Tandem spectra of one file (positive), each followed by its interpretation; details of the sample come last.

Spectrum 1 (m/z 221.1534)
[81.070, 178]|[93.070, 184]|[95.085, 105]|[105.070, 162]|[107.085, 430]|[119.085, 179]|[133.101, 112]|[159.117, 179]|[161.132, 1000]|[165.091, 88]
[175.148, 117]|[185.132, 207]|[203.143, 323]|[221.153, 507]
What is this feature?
Composition C14H21O2+; not identified further. (p = 1.00). RT = 5.1 min.
Peak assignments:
81.070 C6H9+ (loss of C8H12O2)
93.070 C7H9+ (loss of C7H12O2)
95.085 C7H11+ (loss of C7H10O2)
105.070 C8H9+ (loss of C6H12O2)
107.085 C8H11+ (loss of C6H10O2)
119.085 C9H11+ (loss of C5H10O2)
133.101 C10H13+ (loss of C4H8O2)
159.117 C12H15+ (loss of C2H6O2)
161.132 C12H17+ (loss of C2H4O2)
165.091 C10H13O2+ (loss of C4H8)
175.148 C13H19+ (loss of CH2O2)
185.132 C14H17+ (loss of 2 H2O)
203.143 C14H19O+ (loss of H2O)
221.153 C14H21O2+ (precursor)

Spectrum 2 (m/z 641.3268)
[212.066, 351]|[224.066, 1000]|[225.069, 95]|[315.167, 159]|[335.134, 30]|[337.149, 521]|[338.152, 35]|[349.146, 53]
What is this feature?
Not annotated. RT = 5.2 min

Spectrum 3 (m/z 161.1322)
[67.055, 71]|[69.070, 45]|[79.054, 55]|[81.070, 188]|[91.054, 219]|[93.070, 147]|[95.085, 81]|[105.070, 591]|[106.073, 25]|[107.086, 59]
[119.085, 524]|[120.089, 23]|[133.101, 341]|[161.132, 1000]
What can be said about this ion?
Composition C12H17+; not identified further. (p = 0.99). RT = 5.2 min.
Peak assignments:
67.055 C5H7+ (loss of C7H10)
69.070 C5H9+ (loss of C7H8)
79.054 C6H7+ (loss of C6H10)
81.070 C6H9+ (loss of C6H8)
91.054 C7H7+ (loss of C5H10)
93.070 C7H9+ (loss of C5H8)
95.085 C7H11+ (loss of C5H6)
105.070 C8H9+ (loss of C4H8)
107.086 C8H11+ (loss of C4H6)
119.085 C9H11+ (loss of C3H6)
133.101 C10H13+ (loss of C2H4)
161.132 C12H17+ (precursor)

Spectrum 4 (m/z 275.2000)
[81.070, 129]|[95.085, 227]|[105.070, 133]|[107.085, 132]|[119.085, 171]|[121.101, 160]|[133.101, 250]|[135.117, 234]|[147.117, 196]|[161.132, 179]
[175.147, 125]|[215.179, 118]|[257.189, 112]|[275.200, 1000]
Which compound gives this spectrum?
Composition C18H27O2+; not identified further. (p = 1.00). RT = 5.2 min.
Peak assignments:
81.070 C6H9+ (loss of C12H18O2)
95.085 C7H11+ (loss of C11H16O2)
105.070 C8H9+ (loss of C10H18O2)
107.085 C8H11+ (loss of C10H16O2)
119.085 C9H11+ (loss of C9H16O2)
121.101 C9H13+ (loss of C9H14O2)
133.101 C10H13+ (loss of C8H14O2)
135.117 C10H15+ (loss of C8H12O2)
147.117 C11H15+ (loss of C7H12O2)
161.132 C12H17+ (loss of C6H10O2)
175.147 C13H19+ (loss of C5H8O2)
215.179 C16H23+ (loss of C2H4O2)
257.189 C18H25O+ (loss of H2O)
275.200 C18H27O2+ (precursor)

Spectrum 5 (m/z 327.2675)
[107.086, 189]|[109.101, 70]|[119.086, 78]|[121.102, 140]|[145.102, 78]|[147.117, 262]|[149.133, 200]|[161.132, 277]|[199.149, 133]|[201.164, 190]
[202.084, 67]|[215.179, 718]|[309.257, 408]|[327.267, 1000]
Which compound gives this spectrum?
Composition C23H35O+; not identified further. Class: Steroids and steroid derivatives. (p = 1.00). RT = 5.2 min.
Peak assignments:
107.086 C8H11+
109.101 C8H13+
119.086 C9H11+
121.102 C9H13+
145.102 C11H13+ (loss of C12H22O)
147.117 C11H15+ (loss of C12H20O)
149.133 C11H17+ (loss of C12H18O)
161.132 C12H17+ (loss of C11H18O)
201.164 C15H21+ (loss of C8H14O)
215.179 C16H23+ (loss of C7H12O)
309.257 C23H33+ (loss of H2O)
327.267 C23H35O+ (precursor)

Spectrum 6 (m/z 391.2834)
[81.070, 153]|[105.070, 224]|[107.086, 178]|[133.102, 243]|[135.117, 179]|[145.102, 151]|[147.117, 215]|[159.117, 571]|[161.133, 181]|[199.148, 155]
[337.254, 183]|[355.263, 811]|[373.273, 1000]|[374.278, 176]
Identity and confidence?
Composition C24H39O4+; not identified further. Class: Steroids and steroid derivatives. (p = 1.00). RT = 5.2 min.
Peak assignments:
81.070 C6H9+
105.070 C8H9+
107.086 C8H11+
133.102 C10H13+
135.117 C10H15+
145.102 C11H13+
147.117 C11H15+
159.117 C12H15+
161.133 C12H17+
199.148 C15H19+ (loss of C9H20O4)
337.254 C24H33O+ (loss of 3 H2O)
355.263 C24H35O2+ (loss of 2 H2O)
373.273 C24H37O3+ (loss of H2O)

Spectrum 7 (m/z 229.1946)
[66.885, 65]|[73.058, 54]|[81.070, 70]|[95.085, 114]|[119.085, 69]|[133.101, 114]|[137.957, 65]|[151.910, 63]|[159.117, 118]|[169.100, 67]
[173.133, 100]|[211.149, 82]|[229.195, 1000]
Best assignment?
Composition C17H25+; not identified further. (p = 1.00). RT = 5.2 min.
Peak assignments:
81.070 C6H9+ (loss of C11H16)
95.085 C7H11+ (loss of C10H14)
119.085 C9H11+ (loss of C8H14)
133.101 C10H13+ (loss of C7H12)
159.117 C12H15+ (loss of C5H10)
173.133 C13H17+ (loss of C4H8)
229.195 C17H25+ (precursor)

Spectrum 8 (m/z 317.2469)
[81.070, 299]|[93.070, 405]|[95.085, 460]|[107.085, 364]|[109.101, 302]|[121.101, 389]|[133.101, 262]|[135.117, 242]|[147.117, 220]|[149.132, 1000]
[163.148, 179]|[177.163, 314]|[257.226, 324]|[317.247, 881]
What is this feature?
Composition C21H33O2+; not identified further. (p = 1.00). RT = 5.3 min.
Peak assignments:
81.070 C6H9+
93.070 C7H9+
95.085 C7H11+
107.085 C8H11+
109.101 C8H13+
121.101 C9H13+ (loss of C12H20O2)
133.101 C10H13+ (loss of C11H20O2)
135.117 C10H15+ (loss of C11H18O2)
147.117 C11H15+ (loss of C10H18O2)
149.132 C11H17+ (loss of C10H16O2)
163.148 C12H19+ (loss of C9H14O2)
177.163 C13H21+ (loss of C8H12O2)
257.226 C19H29+ (loss of C2H4O2)
317.247 C21H33O2+ (precursor)

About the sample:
Sample origin: Rattus
Instrument: Q Exactive
Preparation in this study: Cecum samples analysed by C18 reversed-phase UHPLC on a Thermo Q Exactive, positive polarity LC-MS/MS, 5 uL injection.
Material: cecum
Method: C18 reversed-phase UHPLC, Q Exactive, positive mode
Data set: SEED - Rat Cecum
Accession: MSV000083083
